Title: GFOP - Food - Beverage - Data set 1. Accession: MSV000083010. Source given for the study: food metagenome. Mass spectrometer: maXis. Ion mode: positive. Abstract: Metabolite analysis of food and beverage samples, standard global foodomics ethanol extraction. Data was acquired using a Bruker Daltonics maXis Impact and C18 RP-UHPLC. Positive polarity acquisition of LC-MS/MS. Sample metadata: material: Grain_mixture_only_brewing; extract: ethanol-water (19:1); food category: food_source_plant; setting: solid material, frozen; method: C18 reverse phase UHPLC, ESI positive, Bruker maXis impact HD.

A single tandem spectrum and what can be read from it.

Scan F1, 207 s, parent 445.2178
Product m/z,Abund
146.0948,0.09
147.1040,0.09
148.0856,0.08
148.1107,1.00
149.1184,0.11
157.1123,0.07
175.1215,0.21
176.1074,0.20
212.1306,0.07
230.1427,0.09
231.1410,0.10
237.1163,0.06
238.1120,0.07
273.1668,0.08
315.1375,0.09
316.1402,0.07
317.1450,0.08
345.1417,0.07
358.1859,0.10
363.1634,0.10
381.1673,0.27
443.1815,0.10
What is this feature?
Not annotated.
